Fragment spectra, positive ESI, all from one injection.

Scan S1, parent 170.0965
59.0645 6
84.9604 10
92.0503 41 "C6H6N+"
93.0581 100 "C6H7N+•"
137.1707 6
155.8510 6
170.0978 25 "C12H12N+ (precursor)"
ID: The ion is C12H12N+. Class: Benzene and substituted derivatives. RT 8.2 min.

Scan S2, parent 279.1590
56.0709 5
65.8849 5
97.1055 5
113.9613 4
149.0236 100 "C8H5O3+"
158.1884 6
186.0877 5
219.0587 8
252.1361 5
ID: Likely formula C16H22O4 ([M+H]+, ion C16H23O4+). Class: Benzene and substituted derivatives. RT 1.0 min.
Structure candidates for C16H22O4 [M+H]+, most likely first: Diisobutyl phthalate, CC(C)COC(=O)c1ccccc1C(=O)OCC(C)C (0.30); Octyl hydrogen phthalate, CCCCCCCCOC(=O)c1ccccc1C(=O)O (0.06); Dibutyl phthalate, CCCCOC(=O)c1ccccc1C(=O)OCCCC (0.06); not listed (0.58)

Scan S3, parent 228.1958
79.0545 6 "C6H7+"
81.0706 30 "C6H9+"
83.0863 10 "C6H11+"
91.0550 7 "C7H7+"
93.0707 12 "C7H9+"
95.0858 100 "C7H11+"
97.0655 2
97.1014 9 "C7H13+"
105.0709 6 "C8H9+"
107.0863 4 "C8H11+"
109.1014 39 "C8H13+"
119.0865 7 "C9H11+"
123.1178 5 "C9H15+"
133.1023 7 "C10H13+"
ID: The ion is C13H26NO2+. RT 9.3 min.

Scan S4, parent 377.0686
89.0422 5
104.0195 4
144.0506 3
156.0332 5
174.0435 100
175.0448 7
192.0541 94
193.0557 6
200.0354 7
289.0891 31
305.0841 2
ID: Not annotated. RT 5.2 min.

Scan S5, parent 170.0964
62.0222 5
91.8862 7
92.0498 47 "C6H6N+"
93.0576 100 "C6H7N+•"
133.9305 6
154.8749 5
170.0979 39 "C12H12N+ (precursor)"
ID: The ion is C12H12N+. Class: Benzene and substituted derivatives. RT 7.7 min.

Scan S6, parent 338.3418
77.0393 5
79.0550 14
81.0706 41
83.0499 3
91.0551 4
95.0864 4 "C7H11+"
97.0650 38
97.1014 100 "C7H13+"
98.1054 4
99.0807 4
100.0759 47 "C5H10NO+"
107.0865 52 "C8H11+"
109.1014 56 "C8H13+"
111.0807 42 "C7H11O+"
111.1171 45
114.0916 41 "C6H12NO+"
121.1014 64 "C9H13+"
123.1171 23 "C9H15+"
125.0963 26 "C8H13O+"
125.1327 7
128.1073 17 "C7H14NO+"
135.1170 61 "C10H15+"
137.1326 7
139.1120 16 "C9H15O+"
142.1229 7
149.1327 37 "C11H17+"
153.1276 8
156.1384 4
163.1483 16 "C12H19+"
167.1433 5
177.1640 8
191.1797 4
296.3314 7 "C20H42N+"
303.3051 5
321.3156 5
338.3414 4 "C22H44NO+ (precursor)"
ID: Level 3: C22H43NO | [M+H]+ | FA 22:1 amide or isomer. Belongs to fatty acid amide. RT 11.5 min.

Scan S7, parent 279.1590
80.0339 5
86.9948 4
127.8636 4
135.0715 4
149.0236 100 "C8H5O3+"
150.0278 6
169.9345 21
196.7822 4
226.1261 4
ID: Likely formula C16H22O4 ([M+H]+, ion C16H23O4+). Class: Benzene and substituted derivatives. RT 1.6 min.
Structure candidates for C16H22O4 [M+H]+, most likely first: Dibutyl phthalate, CCCCOC(=O)c1ccccc1C(=O)OCCCC (0.30); Diisobutyl phthalate, CC(C)COC(=O)c1ccccc1C(=O)OCC(C)C (0.06); Octyl hydrogen phthalate, CCCCCCCCOC(=O)c1ccccc1C(=O)O (0.04); not listed (0.60)

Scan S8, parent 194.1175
56.0667 5
69.0569 4
72.0735 4
107.0501 25 "C7H7O+"
132.8710 4
135.0442 100 "C8H7O2+"
164.0572 4
194.1192 5 "C11H16NO2+ (precursor)"
ID: The ion is C11H16NO2+. RT 3.6 min.

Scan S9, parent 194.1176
57.9532 3
67.0079 3
84.9604 6
107.0499 5 "C7H7O+"
128.1154 3
135.0442 24 "C8H7O2+"
152.1072 100 "C9H14NO+"
180.1030 4 "C10H14NO2+"
ID: The ion is C11H16NO2+. RT 9.1 min.

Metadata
MS platform: Thermo Fusion
Sample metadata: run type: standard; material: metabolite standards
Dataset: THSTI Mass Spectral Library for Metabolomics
Tags: metabolomics, standards
Accession: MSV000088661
